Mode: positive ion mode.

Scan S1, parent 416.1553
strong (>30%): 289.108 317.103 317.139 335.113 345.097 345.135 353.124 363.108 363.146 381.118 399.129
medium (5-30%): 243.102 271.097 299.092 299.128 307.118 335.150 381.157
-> Likely formula C18H22O10 ([M+NH4]+, ion C18H26NO10+). Observed at 3.1 min.
Assigned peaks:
  243.102: C15H15O3+
  271.097: C16H15O4+
  289.108: C16H17O5+
  299.092: C17H15O5+
  307.118: C16H19O6+
  317.103: C17H17O6+ (CH9NO4 lost)
  335.113: C17H19O7+ (CH7NO3 lost)
  345.097: C18H17O7+ (H9NO3 lost)
  353.124: C17H21O8+ (CH5NO2 lost)
  363.108: C18H19O8+ (2 H2O + NH3 lost)
  381.118: C18H21O9+ (H2O + NH3 lost)
  399.129: C18H23O10+ (NH3 lost)

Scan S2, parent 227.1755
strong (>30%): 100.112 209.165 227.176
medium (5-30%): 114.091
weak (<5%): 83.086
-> Composition C12H23N2O2+; not identified further. Observed at 3.0 min.
Assigned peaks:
  83.086: C6H11+
  100.112: C6H14N+
  114.091: C6H12NO+
  209.165: C12H21N2O+ (H2O lost)
  227.176: C12H23N2O2+ precursor

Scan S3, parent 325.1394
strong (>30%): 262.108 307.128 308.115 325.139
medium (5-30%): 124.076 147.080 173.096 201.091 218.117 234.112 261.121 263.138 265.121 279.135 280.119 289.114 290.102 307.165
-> Composition C15H21N2O6+; not identified further. Observed at 3.0 min.
Assigned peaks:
  124.076: C7H10NO+
  147.080: C10H11O+
  173.096: C12H13O+
  201.091: C13H13O2+
  218.117: C13H16NO2+
  262.108: C14H16NO4+ (CH5NO2 lost)
  279.135: C14H19N2O4+ (CH2O2 lost)
  280.119: C14H18NO5+ (CH3NO lost)
  290.102: C15H16NO5+ (H2O + NH3 lost)
  307.128: C15H19N2O5+ (H2O lost)
  325.139: C15H21N2O6+ precursor

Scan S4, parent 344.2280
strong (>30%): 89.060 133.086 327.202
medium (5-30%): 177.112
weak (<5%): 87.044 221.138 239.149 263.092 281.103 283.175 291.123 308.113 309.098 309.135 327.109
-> [M+NH4]+ of C14H30O8: heptaethylene glycol, OCCOCCOCCOCCOCCOCCOCCO. Observed at 3.1 min.
Possible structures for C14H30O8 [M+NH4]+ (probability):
  95% heptaethylene glycol, OCCOCCOCCOCCOCCOCCOCCO
  5% something else
Assigned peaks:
  89.060: C4H9O2+ (piece *CCOCCO)
  133.086: C6H13O3+ (piece *CCOCCOCCO)
  177.112: C8H17O4+ (piece *CCOCCOCCOCCO)
  239.149: C10H23O6+ (piece *OCCOCCOCCOCCOCCO)
  327.202: C14H31O8+ (NH3 lost)

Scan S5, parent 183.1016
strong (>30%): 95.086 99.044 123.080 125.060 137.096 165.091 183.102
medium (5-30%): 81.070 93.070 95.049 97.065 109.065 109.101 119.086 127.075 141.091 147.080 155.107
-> Composition C10H15O3+; not identified further. Observed at 3.0 min.
Assigned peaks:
  81.070: C6H9+
  93.070: C7H9+ (C3H6O3 lost)
  95.049: C6H7O+ (C4H8O2 lost)
  95.086: C7H11+ (C3H4O3 lost)
  97.065: C6H9O+ (C4H6O2 lost)
  99.044: C5H7O2+ (C5H8O lost)
  109.065: C7H9O+ (C3H6O2 lost)
  109.101: C8H13+ (C2H2O3 lost)
  119.086: C9H11+ (CH2O2 + H2O lost)
  123.080: C8H11O+ (C2H4O2 lost)
  125.060: C7H9O2+ (C3H6O lost)
  127.075: C7H11O2+ (C3H4O lost)
  137.096: C9H13O+ (CH2O2 lost)
  141.091: C8H13O2+ (C2H2O lost)
  147.080: C10H11O+ (2 H2O lost)
  155.107: C9H15O2+ (CO lost)
  165.091: C10H13O2+ (H2O lost)
  183.102: C10H15O3+ precursor

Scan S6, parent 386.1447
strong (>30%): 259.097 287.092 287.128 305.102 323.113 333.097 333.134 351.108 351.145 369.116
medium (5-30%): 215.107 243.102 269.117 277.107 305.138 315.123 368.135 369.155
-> Composition C17H24NO9+; not identified further. Observed at 3.1 min.
Assigned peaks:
  215.107: C14H15O2+
  243.102: C15H15O3+
  259.097: C15H15O4+
  277.107: C15H17O5+
  287.092: C16H15O5+ (CH9NO4 lost)
  305.102: C16H17O6+ (CH7NO3 lost)
  323.113: C16H19O7+ (CH5NO2 lost)
  333.097: C17H17O7+ (2 H2O + NH3 lost)
  351.108: C17H19O8+ (H2O + NH3 lost)
  368.135: C17H22NO8+ (H2O lost)

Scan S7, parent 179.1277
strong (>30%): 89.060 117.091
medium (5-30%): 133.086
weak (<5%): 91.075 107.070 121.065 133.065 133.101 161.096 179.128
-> Composition C8H19O4+; not identified further. Likely class: Organooxygen compounds. Observed at 3.1 min.
Assigned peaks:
  89.060: C4H9O2+ (C4H10O2 lost)
  117.091: C6H13O2+ (C2H6O2 lost)
  133.086: C6H13O3+ (C2H6O lost)
  179.128: C8H19O4+ precursor

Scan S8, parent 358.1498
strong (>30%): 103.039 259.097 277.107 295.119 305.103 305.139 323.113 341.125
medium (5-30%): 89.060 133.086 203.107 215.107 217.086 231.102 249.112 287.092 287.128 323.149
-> Likely formula C16H20O8 ([M+NH4]+, ion C16H24NO8+). Observed at 3.0 min.
Assigned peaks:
  89.060: C4H9O2+
  103.039: C4H7O3+
  133.086: C6H13O3+
  203.107: C13H15O2+
  215.107: C14H15O2+
  217.086: C13H13O3+
  231.102: C14H15O3+
  249.112: C14H17O4+
  259.097: C15H15O4+ (CH9NO4 lost)
  277.107: C15H17O5+ (CH7NO3 lost)
  287.092: C16H15O5+ (H9NO3 lost)
  305.103: C16H17O6+ (2 H2O + NH3 lost)
  323.113: C16H19O7+ (H2O + NH3 lost)

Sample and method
Source given for the study: environmental samples
Acquired on: Q Exactive
Study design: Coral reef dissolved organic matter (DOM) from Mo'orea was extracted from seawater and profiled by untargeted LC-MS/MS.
Setting: coral reef, Mo'orea
Material: seawater DOM (PPL extract)
Method: Q Exactive LC-MS/MS, PPL extract
Dataset: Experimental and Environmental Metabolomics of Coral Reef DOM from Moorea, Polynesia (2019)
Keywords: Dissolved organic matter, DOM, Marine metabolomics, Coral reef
